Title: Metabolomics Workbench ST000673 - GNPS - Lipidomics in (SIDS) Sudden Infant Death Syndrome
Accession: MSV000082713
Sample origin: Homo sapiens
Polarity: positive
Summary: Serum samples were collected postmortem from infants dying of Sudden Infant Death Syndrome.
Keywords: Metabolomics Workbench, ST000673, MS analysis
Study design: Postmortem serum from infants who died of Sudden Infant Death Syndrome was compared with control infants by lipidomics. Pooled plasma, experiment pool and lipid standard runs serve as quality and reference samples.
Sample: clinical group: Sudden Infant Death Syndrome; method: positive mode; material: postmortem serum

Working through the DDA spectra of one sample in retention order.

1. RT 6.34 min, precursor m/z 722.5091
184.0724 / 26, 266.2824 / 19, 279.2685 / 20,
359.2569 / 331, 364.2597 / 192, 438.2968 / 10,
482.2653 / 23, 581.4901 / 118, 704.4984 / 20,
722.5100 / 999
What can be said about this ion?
Ion formula C41H73NO7P+; adduct and structure open. Likely class: Glycerophospholipids.
Peak formulas, by exact mass: m/z 722.5100 C41H73NO7P+ (precursor); m/z 704.4984 C41H71NO6P+ (H2O lost); m/z 482.2653 C25H41NO6P+; m/z 364.2597 C18H39NO4P+; m/z 359.2569 C23H35O3+; m/z 279.2685 C19H35O+; m/z 184.0724 C5H15NO4P+

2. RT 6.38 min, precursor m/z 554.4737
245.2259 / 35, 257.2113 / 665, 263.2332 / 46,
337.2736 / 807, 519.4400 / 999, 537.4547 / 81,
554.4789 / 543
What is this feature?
Likely formula C33H60O5 ([M+NH4]+, ion C33H64NO5+). Likely class: Glycerolipids.
Peak formulas, by exact mass: m/z 554.4789 C33H64NO5+ (precursor); m/z 537.4547 C33H61O5+ (NH3 lost); m/z 519.4400 C33H59O4+ (H2O + NH3 lost); m/z 337.2736 C21H37O3+; m/z 257.2113 C15H29O3+

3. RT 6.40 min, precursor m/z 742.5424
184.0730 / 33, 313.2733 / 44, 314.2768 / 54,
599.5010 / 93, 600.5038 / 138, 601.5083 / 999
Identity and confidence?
Tentative: PE 36:3 (C41H76NO8P, [M+H]+). (phosphatidylethanolamine).
Peak formulas, by exact mass: m/z 599.5010 C39H67O4+ (C2H10NO4P lost); m/z 313.2733 C19H37O3+; m/z 184.0730 C5H15NO4P+

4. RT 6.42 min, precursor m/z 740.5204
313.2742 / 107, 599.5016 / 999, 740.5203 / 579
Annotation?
Ion formula C41H75NO8P+; adduct and structure open. Likely class: Glycerophospholipids.
Peak formulas, by exact mass: m/z 740.5203 C41H75NO8P+ (precursor); m/z 599.5016 C39H67O4+ (C2H8NO4P lost); m/z 313.2742 C19H37O3+

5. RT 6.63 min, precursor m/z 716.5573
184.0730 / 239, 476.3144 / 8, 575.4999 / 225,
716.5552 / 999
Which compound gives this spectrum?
Likely formula C40H78NO7P ([M+H]+, ion C40H79NO7P+). Likely class: Glycerophospholipids.
Peak formulas, by exact mass: m/z 716.5552 C40H79NO7P+ (precursor); m/z 575.4999 C37H67O4+ (C3H12NO3P lost); m/z 184.0730 C5H15NO4P+

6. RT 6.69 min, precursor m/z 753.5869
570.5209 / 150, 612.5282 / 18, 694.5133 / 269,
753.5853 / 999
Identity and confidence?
Lipid SM 36:1;O2 (C41H83N2O6P, [M+Na]+); chains and positions are not fixed.
Peak formulas, by exact mass: m/z 753.5853 C41H83N2NaO6P+ (precursor); m/z 694.5133 C38H74NNaO6P+ (C3H9N lost)

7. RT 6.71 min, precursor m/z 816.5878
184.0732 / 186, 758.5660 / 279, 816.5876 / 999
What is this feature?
Lipid: PC O-40:8 (C48H82NO7P, [M+H]+). Sum composition; the individual chains are not resolved.
Peak formulas, by exact mass: m/z 816.5876 C48H83NO7P+ (precursor); m/z 184.0732 C5H15NO4P+

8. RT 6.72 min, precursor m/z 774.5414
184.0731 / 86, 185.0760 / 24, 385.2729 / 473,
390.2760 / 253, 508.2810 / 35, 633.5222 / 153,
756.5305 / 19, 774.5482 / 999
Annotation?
Ion formula C45H77NO7P+; adduct and structure open. Likely class: Glycerophospholipids.
Peak formulas, by exact mass: m/z 774.5482 C45H77NO7P+ (precursor); m/z 756.5305 C45H75NO6P+ (H2O lost); m/z 508.2810 C27H43NO6P+; m/z 390.2760 C20H41NO4P+; m/z 184.0731 C5H15NO4P+

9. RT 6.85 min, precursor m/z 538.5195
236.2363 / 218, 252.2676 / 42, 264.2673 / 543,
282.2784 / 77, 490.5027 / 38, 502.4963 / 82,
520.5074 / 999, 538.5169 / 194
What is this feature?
Cer 34:1;O2, C34H67NO3, [M+H]+; ceramide by its class-specific fragments. Sum composition; the individual chains are not resolved.
Peak formulas, by exact mass: m/z 538.5169 C34H68NO3+ (precursor); m/z 520.5074 C34H66NO2+ (H2O lost); m/z 502.4963 C34H64NO+ (2 H2O lost); m/z 282.2784 C18H36NO+; m/z 264.2673 C18H34N+; m/z 252.2676 C17H34N+; m/z 236.2363 C16H30N+

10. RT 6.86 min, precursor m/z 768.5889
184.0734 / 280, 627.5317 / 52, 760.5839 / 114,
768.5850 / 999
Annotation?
Level 3: PC O-36:4 | C44H82NO7P | [M+H]+. Only the total of carbons and double bonds is known.
Peak formulas, by exact mass: m/z 768.5850 C44H83NO7P+ (precursor); m/z 627.5317 C41H71O4+ (C3H12NO3P lost); m/z 184.0734 C5H15NO4P+

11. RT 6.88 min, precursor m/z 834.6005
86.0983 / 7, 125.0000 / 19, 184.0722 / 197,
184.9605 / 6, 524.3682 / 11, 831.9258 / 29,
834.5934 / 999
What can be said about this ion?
[M+H]+ of PC 40:6, C48H84NO8P (rule-based lipid annotation). Only the total of carbons and double bonds is known.
Peak formulas, by exact mass: m/z 834.5934 C48H85NO8P+ (precursor); m/z 524.3682 C26H55NO7P+; m/z 184.0722 C5H15NO4P+; m/z 125.0000 C2H6O4P+

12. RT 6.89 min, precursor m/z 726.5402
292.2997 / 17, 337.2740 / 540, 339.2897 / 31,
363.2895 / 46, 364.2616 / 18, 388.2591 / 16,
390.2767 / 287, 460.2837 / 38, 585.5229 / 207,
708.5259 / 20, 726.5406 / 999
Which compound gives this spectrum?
Lipid PE O-36:4 (C41H76NO7P, [M+H]+); chains and positions are not fixed.
Peak formulas, by exact mass: m/z 726.5406 C41H77NO7P+ (precursor); m/z 585.5229 C39H69O3+ (C2H8NO4P lost); m/z 460.2837 C23H43NO6P+; m/z 363.2895 C23H39O3+; m/z 339.2897 C21H39O3+; m/z 337.2740 C21H37O3+
